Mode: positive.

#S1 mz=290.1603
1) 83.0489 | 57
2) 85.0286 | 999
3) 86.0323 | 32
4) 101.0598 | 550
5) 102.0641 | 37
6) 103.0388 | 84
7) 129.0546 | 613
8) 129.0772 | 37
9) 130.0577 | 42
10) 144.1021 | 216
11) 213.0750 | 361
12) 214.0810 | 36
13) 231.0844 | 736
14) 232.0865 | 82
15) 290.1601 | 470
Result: acylcarnitine; CAR 6:1;O2; C13H23NO6; [M+H]+. Only the carbons, unsaturation and extra oxygens of the chain are known. tR 1.0 min.
Peaks:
  290.1601 = C13H24NO6+ (precursor)
  144.1021 = C7H14NO2+
  129.0546 = C6H9O3+
  103.0388 = C4H7O3+
  101.0598 = C5H9O2+
  85.0286 = C4H5O2+
  83.0489 = C5H7O+

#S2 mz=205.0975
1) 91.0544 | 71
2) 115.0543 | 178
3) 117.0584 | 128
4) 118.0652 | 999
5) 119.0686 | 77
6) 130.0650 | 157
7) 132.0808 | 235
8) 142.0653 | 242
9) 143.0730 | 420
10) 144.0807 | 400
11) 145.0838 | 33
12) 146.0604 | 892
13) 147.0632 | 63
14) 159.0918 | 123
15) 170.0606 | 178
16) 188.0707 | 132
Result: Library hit: Tryptophan; C11H12N2O2; [M+H]+; NC(Cc1c[nH]c2ccccc12)C(=O)O. (Organoheterocyclic compounds / Indoles and derivatives). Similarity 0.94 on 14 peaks. tR 1.5 min.
Peaks:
  188.0707 = C11H10NO2+
  170.0606 = C11H8NO+
  159.0918 = C10H11N2+ tryptophan immonium
  146.0604 = C9H8NO+
  144.0807 = C10H10N+
  143.0730 = C10H9N+•
  142.0653 = C10H8N+
  132.0808 = C9H10N+
  130.0650 = C9H8N+ indolylmethyl (quinolinium)
  118.0652 = C8H8N+
  117.0584 = C8H7N+•
  115.0543 = C9H7+
  91.0544 = C7H7+

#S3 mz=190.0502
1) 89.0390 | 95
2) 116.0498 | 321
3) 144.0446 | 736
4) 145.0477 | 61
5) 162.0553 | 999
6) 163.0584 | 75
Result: [M+H]+ of Kynurenic acid (C10H7NO3); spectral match. O=C(O)c1cc(O)c2ccccc2n1 Could also be 1-oxo-1,2-dihydroisoquinoline-3-carboxylic acid (O=C(O)c1cc2ccccc2c(=O)[nH]1). Compound class: Quinolines and derivatives. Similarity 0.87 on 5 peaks. tR 1.2 min.
Peaks:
  162.0553 = C9H8NO2+
  144.0446 = C9H6NO+
  116.0498 = C8H6N+
  89.0390 = C7H5+

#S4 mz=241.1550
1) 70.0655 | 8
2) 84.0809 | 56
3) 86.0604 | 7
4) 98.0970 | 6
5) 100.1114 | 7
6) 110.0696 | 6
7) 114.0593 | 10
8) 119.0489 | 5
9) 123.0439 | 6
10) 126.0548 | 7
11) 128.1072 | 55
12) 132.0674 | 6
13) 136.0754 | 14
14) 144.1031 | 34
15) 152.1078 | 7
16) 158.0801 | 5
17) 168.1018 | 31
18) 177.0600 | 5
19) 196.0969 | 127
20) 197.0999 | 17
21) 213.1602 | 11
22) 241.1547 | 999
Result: Ion formula C12H21N2O3+; adduct and structure open. Confidence 0.95. tR 0.4 min.
Peaks:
  241.1547 = C12H21N2O3+ (precursor)
  213.1602 = C11H21N2O2+
  196.0969 = C10H14NO3+
  168.1018 = C9H14NO2+
  152.1078 = C9H14NO+
  144.1031 = C7H14NO2+
  136.0754 = C8H10NO+
  128.1072 = C7H14NO+
  126.0548 = C6H8NO2+
  123.0439 = C7H7O2+
  119.0489 = C8H7O+
  100.1114 = C6H14N+
  98.0970 = C6H12N+
  86.0604 = C4H8NO+
  84.0809 = C5H10N+
  70.0655 = C4H8N+

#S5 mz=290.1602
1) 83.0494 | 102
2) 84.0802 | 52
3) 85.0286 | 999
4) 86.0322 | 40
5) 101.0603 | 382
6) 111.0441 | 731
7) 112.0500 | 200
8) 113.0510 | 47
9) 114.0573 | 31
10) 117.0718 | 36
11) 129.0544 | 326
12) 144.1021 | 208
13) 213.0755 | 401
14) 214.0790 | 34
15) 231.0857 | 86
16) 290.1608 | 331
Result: [M+H]+ of CAR 6:1;O2, C13H23NO6 (rule-based lipid annotation). The places of the oxygens and of any double bond are not determined. tR 0.6 min.
Peaks:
  290.1608 = C13H24NO6+ (precursor)
  231.0857 = C10H15O6+
  213.0755 = C10H13O5+
  144.1021 = C7H14NO2+
  129.0544 = C6H9O3+
  111.0441 = C6H7O2+
  101.0603 = C5H9O2+
  85.0286 = C4H5O2+
  84.0802 = C5H10N+
  83.0494 = C5H7O+

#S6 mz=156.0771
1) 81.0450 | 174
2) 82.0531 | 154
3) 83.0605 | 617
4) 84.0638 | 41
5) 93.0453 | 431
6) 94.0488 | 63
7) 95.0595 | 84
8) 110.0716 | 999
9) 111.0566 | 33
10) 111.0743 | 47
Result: [M+H]+ of histidine (C6H9N3O2); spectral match. c1ncc(CC(N)C(=O)O)[nH]1 A positional isomer or stereoisomer could give the same spectrum. Compound class: Organic acids and derivatives > Carboxylic acids and derivatives. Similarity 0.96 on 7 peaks. tR 0.2 min.
Peaks:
  110.0716 = C5H8N3+ histidine immonium
  95.0595 = C5H7N2+
  93.0453 = C5H5N2+
  83.0605 = C4H7N2+
  81.0450 = C4H5N2+

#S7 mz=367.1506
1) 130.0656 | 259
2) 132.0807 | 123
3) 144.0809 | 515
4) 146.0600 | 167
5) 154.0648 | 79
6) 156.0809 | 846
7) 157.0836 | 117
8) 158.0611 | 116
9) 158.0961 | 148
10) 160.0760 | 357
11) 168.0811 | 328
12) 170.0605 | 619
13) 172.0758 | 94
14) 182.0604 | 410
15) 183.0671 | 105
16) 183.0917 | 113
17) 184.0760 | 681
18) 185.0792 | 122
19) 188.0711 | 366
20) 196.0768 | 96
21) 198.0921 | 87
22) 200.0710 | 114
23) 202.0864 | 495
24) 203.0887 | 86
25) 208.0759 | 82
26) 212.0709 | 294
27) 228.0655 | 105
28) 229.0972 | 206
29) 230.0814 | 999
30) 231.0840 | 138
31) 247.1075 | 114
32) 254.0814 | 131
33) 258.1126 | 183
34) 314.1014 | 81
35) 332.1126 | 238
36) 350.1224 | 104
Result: Formula C17H22N2O7, ion [M+H]+. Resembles 1-beta-D-Glucopyranosyl-L-tryptophan (NC(Cc1cn(C2OC(CO)C(O)C(O)C2O)c2ccccc12)C(=O)O) but not peak for peak; possibly an isomer. Belongs to Nucleosides, nucleotides, and analogues > Nucleoside and nucleotide analogues. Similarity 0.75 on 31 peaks. tR 0.5 min.
Peaks:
  332.1126 = C17H18NO6+
  258.1126 = C15H16NO3+
  230.0814 = C13H12NO3+
  229.0972 = C13H13N2O2+
  208.0759 = C14H10NO+
  202.0864 = C12H12NO2+
  200.0710 = C12H10NO2+
  198.0921 = C13H12NO+
  196.0768 = C13H10NO+
  188.0711 = C11H10NO2+
  184.0760 = C12H10NO+
  183.0917 = C12H11N2+
  182.0604 = C12H8NO+
  170.0605 = C11H8NO+
  168.0811 = C12H10N+
  160.0760 = C10H10NO+
  158.0961 = C11H12N+
  156.0809 = C11H10N+
  146.0600 = C9H8NO+
  144.0809 = C10H10N+
  132.0807 = C9H10N+
  130.0656 = C9H8N+

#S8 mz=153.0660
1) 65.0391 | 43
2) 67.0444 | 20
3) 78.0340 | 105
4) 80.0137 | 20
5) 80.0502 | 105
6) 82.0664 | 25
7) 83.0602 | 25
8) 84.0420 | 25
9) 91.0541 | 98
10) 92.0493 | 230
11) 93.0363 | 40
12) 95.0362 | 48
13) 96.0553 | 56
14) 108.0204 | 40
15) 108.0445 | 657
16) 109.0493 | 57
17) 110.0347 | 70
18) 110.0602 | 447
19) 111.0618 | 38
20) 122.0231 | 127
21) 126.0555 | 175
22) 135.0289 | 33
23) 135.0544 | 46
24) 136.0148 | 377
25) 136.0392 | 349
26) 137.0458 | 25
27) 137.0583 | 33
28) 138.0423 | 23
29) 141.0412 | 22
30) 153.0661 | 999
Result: C7H8N2O2, seen as [M+H]+; assigned to N1-Methyl-2-pyridone-5-carboxamide, Cn1cc(C(N)=O)ccc1=O. Likely class: Pyridines and derivatives. Confidence 0.94. tR 0.4 min.
Peaks:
  153.0661 = C7H9N2O2+ (precursor)
  136.0392 = C7H6NO2+
  126.0555 = C6H8NO2+
  122.0231 = C6H4NO2+
  110.0602 = C6H8NO+
  108.0445 = C6H6NO+
  92.0493 = C6H6N+
  80.0502 = C5H6N+
  78.0340 = C5H4N+
  65.0391 = C5H5+
Candidates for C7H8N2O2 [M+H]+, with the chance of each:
  N1-Methyl-2-pyridone-5-carboxamide, Cn1cc(C(N)=O)ccc1=O 0.94
  not listed 0.06

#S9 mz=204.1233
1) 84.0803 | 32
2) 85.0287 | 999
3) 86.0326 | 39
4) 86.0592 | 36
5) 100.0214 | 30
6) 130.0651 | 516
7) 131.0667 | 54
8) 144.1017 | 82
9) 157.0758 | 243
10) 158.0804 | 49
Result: Ion formula C9H18NO4+; adduct and structure open. Confidence 1.00. tR 0.4 min.
Peaks:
  144.1017 = C7H14NO2+
  85.0287 = C4H5O2+

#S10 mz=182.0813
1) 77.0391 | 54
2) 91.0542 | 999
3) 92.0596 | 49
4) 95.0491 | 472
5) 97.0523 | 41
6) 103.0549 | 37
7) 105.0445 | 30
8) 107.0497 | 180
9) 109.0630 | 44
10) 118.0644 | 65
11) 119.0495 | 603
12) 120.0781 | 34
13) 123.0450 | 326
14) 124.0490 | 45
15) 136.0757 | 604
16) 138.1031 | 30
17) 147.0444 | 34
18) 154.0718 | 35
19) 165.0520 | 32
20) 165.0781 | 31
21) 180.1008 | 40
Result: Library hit: Tyrosine; C9H11NO3; [M+H]+; NC(Cc1ccc(O)cc1)C(=O)O. Belongs to Organic acids and derivatives / Carboxylic acids and derivatives. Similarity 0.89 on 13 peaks. tR 0.3 min.
Peaks:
  147.0444 = C9H7O2+
  136.0757 = C8H10NO+ tyrosine immonium
  123.0450 = C7H7O2+
  119.0495 = C8H7O+
  118.0644 = C8H8N+
  107.0497 = C7H7O+ hydroxybenzyl
  103.0549 = C8H7+
  95.0491 = C6H7O+
  91.0542 = C7H7+ benzyl/tropylium
  77.0391 = C6H5+ phenyl

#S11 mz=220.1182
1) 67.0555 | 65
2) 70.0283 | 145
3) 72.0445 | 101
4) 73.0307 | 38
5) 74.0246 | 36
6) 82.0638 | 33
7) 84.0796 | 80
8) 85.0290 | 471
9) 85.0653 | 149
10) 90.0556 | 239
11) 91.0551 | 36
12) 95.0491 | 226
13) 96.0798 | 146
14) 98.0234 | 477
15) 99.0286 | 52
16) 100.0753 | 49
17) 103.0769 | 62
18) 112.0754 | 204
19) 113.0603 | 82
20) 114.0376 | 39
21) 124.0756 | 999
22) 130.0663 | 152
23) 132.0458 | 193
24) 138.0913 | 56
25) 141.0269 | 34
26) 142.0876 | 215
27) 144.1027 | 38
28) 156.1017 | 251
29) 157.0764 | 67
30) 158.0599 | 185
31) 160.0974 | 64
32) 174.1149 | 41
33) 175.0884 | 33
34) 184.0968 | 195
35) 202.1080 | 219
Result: C9H17NO5, seen as [M+H]+; assigned to pantothenic acid, CC(C)(CO)C(O)C(=O)NCCC(=O)O. Likely class: Organooxygen compounds. Confidence 0.90. tR 0.7 min.
Peaks:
  202.1080 = C9H16NO4+
  184.0968 = C9H14NO3+
  160.0974 = C7H14NO3+
  156.1017 = C8H14NO2+
  138.0913 = C8H12NO+
  130.0663 = C9H8N+
  124.0756 = C7H10NO+
  113.0603 = C6H9O2+
  112.0754 = C6H10NO+
  100.0753 = C5H10NO+
  98.0234 = C4H4NO2+
  95.0491 = C6H7O+
  90.0556 = C3H8NO2+
  85.0653 = C5H9O+
  85.0290 = C4H5O2+
  72.0445 = C3H6NO+
  70.0283 = C3H4NO+
Candidates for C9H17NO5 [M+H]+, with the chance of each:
  pantothenic acid, CC(C)(CO)C(O)C(=O)NCCC(=O)O 0.90
  not listed 0.10

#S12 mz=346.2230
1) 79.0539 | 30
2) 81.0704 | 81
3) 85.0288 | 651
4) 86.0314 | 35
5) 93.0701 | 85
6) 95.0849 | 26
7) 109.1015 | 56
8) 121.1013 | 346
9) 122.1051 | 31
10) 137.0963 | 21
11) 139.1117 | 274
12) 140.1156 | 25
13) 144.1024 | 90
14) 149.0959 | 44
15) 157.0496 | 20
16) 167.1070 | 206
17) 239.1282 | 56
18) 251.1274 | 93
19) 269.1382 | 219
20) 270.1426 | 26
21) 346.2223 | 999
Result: Fragments are those of a acylcarnitine. Mass fits CAR 10:1;O2, C17H31NO6, as [M+H]+. tR 1.2 min.
Peaks:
  346.2223 = C17H32NO6+ (precursor)
  269.1382 = C14H21O5+
  251.1274 = C14H19O4+
  167.1070 = C10H15O2+
  149.0959 = C10H13O+
  144.1024 = C7H14NO2+
  139.1117 = C9H15O+
  121.1013 = C9H13+
  109.1015 = C8H13+
  93.0701 = C7H9+
  85.0288 = C4H5O2+
  81.0704 = C6H9+
  79.0539 = C6H7+

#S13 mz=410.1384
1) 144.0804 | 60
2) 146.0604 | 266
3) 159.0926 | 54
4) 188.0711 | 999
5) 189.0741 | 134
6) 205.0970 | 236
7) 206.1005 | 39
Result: Unassigned. tR 1.3 min.

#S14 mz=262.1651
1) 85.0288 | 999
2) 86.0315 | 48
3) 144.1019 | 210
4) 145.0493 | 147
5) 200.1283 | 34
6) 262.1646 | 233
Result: [M+H]+ of CAR 5:0;O, C12H23NO5 (rule-based lipid annotation). tR 0.4 min.
Peaks:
  262.1646 = C12H24NO5+ (precursor)
  145.0493 = C6H9O4+
  144.1019 = C7H14NO2+
  85.0288 = C4H5O2+

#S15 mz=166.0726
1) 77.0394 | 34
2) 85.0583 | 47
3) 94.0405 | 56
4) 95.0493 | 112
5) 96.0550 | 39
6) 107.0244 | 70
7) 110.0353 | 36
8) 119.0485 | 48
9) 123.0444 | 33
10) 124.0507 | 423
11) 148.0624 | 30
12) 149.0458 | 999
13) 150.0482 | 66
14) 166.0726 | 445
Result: Likely formula C6H7N5O ([M+H]+, ion C6H8N5O+). Likely class: Imidazopyrimidines. Confidence 1.00. tR 0.3 min.
Peaks:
  166.0726 = C6H8N5O+ (precursor)
  149.0458 = C6H5N4O+
  124.0507 = C5H6N3O+
  107.0244 = C5H3N2O+
  94.0405 = C4H4N3+
Candidates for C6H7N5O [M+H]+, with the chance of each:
  7-MeG, Cn1cnc2nc(N)nc(O)c21 0.35
  1-Methylguanine, Cn1c(N)nc2nc[nH]c2c1=O 0.05
  not listed 0.60

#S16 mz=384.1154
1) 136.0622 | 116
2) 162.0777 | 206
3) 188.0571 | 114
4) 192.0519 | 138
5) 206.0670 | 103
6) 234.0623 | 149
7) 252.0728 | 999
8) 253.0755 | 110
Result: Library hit: S-N6-succinyladenosine; C14H17N5O8; [M+H]+; O=C(O)CC(Nc1ncnc2c1ncn2C1OC(CO)C(O)C1O)C(=O)O. Compound class: Nucleosides, nucleotides, and analogues / Purine nucleosides. tR 0.7 min.
Peaks:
  252.0728 = C9H10N5O4+
  234.0623 = C9H8N5O3+
  192.0519 = C7H6N5O2+
  188.0571 = C8H6N5O+
  162.0777 = C7H8N5+
  136.0622 = C5H6N5+ protonated adenine

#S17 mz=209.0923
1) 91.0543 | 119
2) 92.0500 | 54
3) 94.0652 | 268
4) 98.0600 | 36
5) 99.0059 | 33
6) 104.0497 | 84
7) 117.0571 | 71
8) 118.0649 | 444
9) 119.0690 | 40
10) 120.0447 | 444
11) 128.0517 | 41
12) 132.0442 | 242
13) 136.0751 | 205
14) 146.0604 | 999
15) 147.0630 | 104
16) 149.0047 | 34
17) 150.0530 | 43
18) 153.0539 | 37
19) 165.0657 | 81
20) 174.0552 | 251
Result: [M+H]+, C10H12N2O3, Nc1ccccc1C(=O)CC(N)C(=O)O, Kynurenine [level 2]. Belongs to Organic oxygen compounds / Organooxygen compounds. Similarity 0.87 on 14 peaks. tR 0.5 min.
Peaks:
  174.0552 = C10H8NO2+
  146.0604 = C9H8NO+
  136.0751 = C8H10NO+
  132.0442 = C8H6NO+
  120.0447 = C7H6NO+
  118.0649 = C8H8N+
  104.0497 = C7H6N+
  94.0652 = C6H8N+
  92.0500 = C6H6N+
  91.0543 = C7H7+

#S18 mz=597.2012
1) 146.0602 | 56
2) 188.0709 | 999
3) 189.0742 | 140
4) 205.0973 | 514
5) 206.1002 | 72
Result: Not annotated. tR 1.4 min.

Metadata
Sample origin: Homo sapiens
Instrument: maXis
Preparation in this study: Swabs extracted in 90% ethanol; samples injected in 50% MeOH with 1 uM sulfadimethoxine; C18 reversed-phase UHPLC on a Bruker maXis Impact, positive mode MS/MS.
Treatment: before probiotic supplement
Method: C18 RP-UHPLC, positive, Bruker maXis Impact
Material: urine
Clinical group: pregnant
Study: Seed - Probiotic Supplement During Pregnancy
Keywords: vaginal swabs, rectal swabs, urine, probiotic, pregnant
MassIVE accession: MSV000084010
